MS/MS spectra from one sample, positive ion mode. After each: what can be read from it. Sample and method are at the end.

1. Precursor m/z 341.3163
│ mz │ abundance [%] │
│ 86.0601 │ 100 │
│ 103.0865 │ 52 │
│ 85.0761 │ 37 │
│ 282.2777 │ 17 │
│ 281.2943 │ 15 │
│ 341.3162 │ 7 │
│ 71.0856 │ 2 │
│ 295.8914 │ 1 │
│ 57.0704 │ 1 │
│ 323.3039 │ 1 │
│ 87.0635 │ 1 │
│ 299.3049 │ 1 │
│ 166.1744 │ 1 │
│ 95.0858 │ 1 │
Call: C20H41N2O2+; most likely C20H40N2O2 as [M+H]+. No structure assigned. Observed at 161 s.
Assigned peaks: 85.0761 = C4H9N2+; 86.0601 = C4H8NO+; 103.0865 = C4H11N2O+; 281.2943 = C18H37N2+ (C2H4O2 lost); 341.3162 = C20H41N2O2+ (precursor)
Chance of each structure for C20H40N2O2 [M+H]+: CCCCCCCCCCCCCCCC(=O)NCCNC(C)=O (in silico) (20%); something else (80%)

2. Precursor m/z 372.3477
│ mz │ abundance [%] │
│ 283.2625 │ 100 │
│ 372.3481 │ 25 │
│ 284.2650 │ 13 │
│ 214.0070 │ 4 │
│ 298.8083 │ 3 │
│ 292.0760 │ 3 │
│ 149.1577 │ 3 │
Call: The ion is C22H46NO3+. Observed at 364 s.
Assigned peaks: 283.2625 = C18H35O2+ (C4H11NO lost); 372.3481 = C22H46NO3+ (precursor)

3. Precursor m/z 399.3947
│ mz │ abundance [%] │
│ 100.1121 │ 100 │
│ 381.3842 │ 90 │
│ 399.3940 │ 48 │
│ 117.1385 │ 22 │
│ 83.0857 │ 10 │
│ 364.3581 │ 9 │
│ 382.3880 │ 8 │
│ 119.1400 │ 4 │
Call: C24H51N2O2+; most likely C24H50N2O2 as [M+H]+. No structure assigned. Class: Fatty Acyls. Observed at 143 s.
Assigned peaks: 83.0857 = C6H11+; 100.1121 = C6H14N+; 117.1385 = C6H17N2+; 364.3581 = C24H46NO+ (H2O + NH3 lost); 381.3842 = C24H49N2O+ (H2O lost); 399.3940 = C24H51N2O2+ (precursor)
Chance of each structure for C24H50N2O2 [M+H]+: N-(6-aminohexyl)-12-hydroxyoctadecanamide, CCCCCCC(O)CCCCCCCCCCC(=O)NCCCCCCN (30%); CCCCCCCCCCCCCCCC(O)CC(=O)NCCCCCCN (in silico) (4%); CCCCCCCCC(O)CCCCCCCCC(=O)NCCCCCCN (in silico) (3%); something else (63%)

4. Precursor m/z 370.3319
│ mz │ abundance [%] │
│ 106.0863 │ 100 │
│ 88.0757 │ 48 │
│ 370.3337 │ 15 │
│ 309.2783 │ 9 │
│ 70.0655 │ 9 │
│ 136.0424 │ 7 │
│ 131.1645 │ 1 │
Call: Lipid FA 18:1 amide of diethanolamine (C22H43NO3, [M+H]+); chains and positions are not fixed. Observed at 162 s.
Assigned peaks: 70.0655 = C4H8N+; 88.0757 = C4H10NO+; 106.0863 = C4H12NO2+; 309.2783 = C20H37O2+ (C2H7NO lost); 370.3337 = C22H44NO3+ (precursor)

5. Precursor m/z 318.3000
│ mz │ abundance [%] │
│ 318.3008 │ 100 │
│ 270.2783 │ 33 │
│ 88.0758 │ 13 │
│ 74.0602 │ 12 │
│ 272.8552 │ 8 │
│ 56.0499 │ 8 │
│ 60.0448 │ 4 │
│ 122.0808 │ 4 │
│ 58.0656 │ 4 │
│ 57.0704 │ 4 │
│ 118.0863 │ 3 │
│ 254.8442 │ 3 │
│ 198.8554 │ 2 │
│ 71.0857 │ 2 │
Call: The ion is C18H40NO3+. Class: Organonitrogen compounds. Observed at 148 s.
Assigned peaks: 56.0499 = C3H6N+; 57.0704 = C4H9+; 58.0656 = C3H8N+; 60.0448 = C2H6NO+; 71.0857 = C5H11+; 74.0602 = C3H8NO+; 88.0758 = C4H10NO+; 118.0863 = C5H12NO2+; 122.0808 = C4H12NO3+; 270.2783 = C17H36NO+ (CH4O2 lost); 318.3008 = C18H40NO3+ (precursor)

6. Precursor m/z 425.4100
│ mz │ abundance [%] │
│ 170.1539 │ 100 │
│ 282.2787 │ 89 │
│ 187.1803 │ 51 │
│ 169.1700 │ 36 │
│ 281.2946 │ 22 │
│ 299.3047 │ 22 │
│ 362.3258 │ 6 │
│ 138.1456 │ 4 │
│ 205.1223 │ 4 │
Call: C26H53N2O2+; most likely C26H52N2O2 as [M+H]+. No structure assigned. Observed at 182 s.
Assigned peaks: 169.1700 = C10H21N2+; 170.1539 = C10H20NO+; 187.1803 = C10H23N2O+; 281.2946 = C18H37N2+; 282.2787 = C18H36NO+; 299.3047 = C18H39N2O+
Chance of each structure for C26H52N2O2 [M+H]+: CCCCCCCCCCCCCCCC(=O)NCCNC(=O)CCCCCCC (in silico) (20%); something else (80%)

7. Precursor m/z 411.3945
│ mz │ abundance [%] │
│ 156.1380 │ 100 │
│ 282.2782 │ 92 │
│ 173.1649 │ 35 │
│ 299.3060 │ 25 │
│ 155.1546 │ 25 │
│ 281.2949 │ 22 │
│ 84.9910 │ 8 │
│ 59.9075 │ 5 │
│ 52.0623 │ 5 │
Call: C25H51N2O2+; most likely C25H50N2O2 as [M+H]+. No structure assigned. Class: Fatty Acyls. Observed at 177 s.
Assigned peaks: 155.1546 = C9H19N2+; 156.1380 = C9H18NO+; 173.1649 = C9H21N2O+; 281.2949 = C18H37N2+; 282.2782 = C18H36NO+; 299.3060 = C18H39N2O+
Chance of each structure for C25H50N2O2 [M+H]+: CCCCCCCCCCCCCCCC(=O)NCCNC(=O)CCCCCC (in silico) (13%); something else (87%)

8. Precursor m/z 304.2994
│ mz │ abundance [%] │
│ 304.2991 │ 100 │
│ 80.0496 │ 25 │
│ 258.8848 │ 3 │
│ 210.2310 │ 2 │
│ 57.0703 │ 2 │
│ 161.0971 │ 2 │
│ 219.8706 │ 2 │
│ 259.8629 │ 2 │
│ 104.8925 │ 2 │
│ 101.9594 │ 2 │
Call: Cetylpyridinium, CCCCCCCCCCCCCCCC[n+]1ccccc1 or a close isomer (C21H38N, [M]+). Class: Pyridines and derivatives. Observed at 633 s.
Assigned peaks: 57.0703 = C4H9+; 80.0496 = C5H6N+; 304.2991 = C21H38N+ (precursor)
Chance of each structure for C21H38N [M]+: Cetylpyridinium, CCCCCCCCCCCCCCCC[n+]1ccccc1 (91%); something else (9%)

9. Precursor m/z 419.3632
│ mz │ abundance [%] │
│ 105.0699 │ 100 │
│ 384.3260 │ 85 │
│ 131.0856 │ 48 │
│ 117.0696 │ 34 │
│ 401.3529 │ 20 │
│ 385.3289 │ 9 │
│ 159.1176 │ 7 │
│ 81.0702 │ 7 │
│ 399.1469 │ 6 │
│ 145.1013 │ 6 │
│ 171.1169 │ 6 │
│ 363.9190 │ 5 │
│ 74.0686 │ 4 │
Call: C26H47N2O2+; most likely C26H46N2O2 as [M+H]+. No structure assigned. Observed at 144 s.
Assigned peaks: 81.0702 = C6H9+; 105.0699 = C8H9+; 117.0696 = C9H9+; 131.0856 = C10H11+; 145.1013 = C11H13+; 159.1176 = C12H15+; 171.1169 = C13H15+; 384.3260 = C26H42NO+ (H2O + NH3 lost); 401.3529 = C26H45N2O+ (H2O lost)

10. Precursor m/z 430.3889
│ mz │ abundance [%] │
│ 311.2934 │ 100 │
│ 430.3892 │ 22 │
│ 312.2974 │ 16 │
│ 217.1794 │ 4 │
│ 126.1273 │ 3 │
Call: The ion is C25H52NO4+. Observed at 640 s.
Assigned peaks: 311.2934 = C20H39O2+; 430.3892 = C25H52NO4+ (precursor)

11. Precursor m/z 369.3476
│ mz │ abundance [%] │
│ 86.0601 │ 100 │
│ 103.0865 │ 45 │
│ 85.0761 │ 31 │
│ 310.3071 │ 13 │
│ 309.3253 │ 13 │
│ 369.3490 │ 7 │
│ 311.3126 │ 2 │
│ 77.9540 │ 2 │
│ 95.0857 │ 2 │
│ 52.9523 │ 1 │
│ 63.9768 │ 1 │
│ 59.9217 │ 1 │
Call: C22H45N2O2+; most likely C22H44N2O2 as [M+H]+. No structure assigned. Observed at 170 s.
Assigned peaks: 85.0761 = C4H9N2+; 86.0601 = C4H8NO+; 103.0865 = C4H11N2O+; 309.3253 = C20H41N2+ (C2H4O2 lost); 369.3490 = C22H45N2O2+ (precursor)
Chance of each structure for C22H44N2O2 [M+H]+: CCCCCCCCCCCCCCCCCC(=O)NCCNC(C)=O (in silico) (17%); something else (83%)

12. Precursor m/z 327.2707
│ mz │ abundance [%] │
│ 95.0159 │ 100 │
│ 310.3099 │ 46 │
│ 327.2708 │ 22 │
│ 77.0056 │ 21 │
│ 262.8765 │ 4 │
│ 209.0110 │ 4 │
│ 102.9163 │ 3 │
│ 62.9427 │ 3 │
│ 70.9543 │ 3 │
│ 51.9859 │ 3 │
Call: No annotation. Observed at 636 s.

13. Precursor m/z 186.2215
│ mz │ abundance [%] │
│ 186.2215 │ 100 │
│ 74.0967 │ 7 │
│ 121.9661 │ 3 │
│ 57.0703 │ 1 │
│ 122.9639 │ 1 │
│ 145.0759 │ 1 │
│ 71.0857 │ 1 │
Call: The ion is C12H28N+. Class: Organonitrogen compounds. Observed at 354 s.
Assigned peaks: 57.0703 = C4H9+; 71.0857 = C5H11+; 74.0967 = C4H12N+; 186.2215 = C12H28N+ (precursor)

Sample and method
Instrument: Q Exactive
Method: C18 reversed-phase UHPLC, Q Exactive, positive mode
Run type: blank
Project: SEED - Rat Cecum
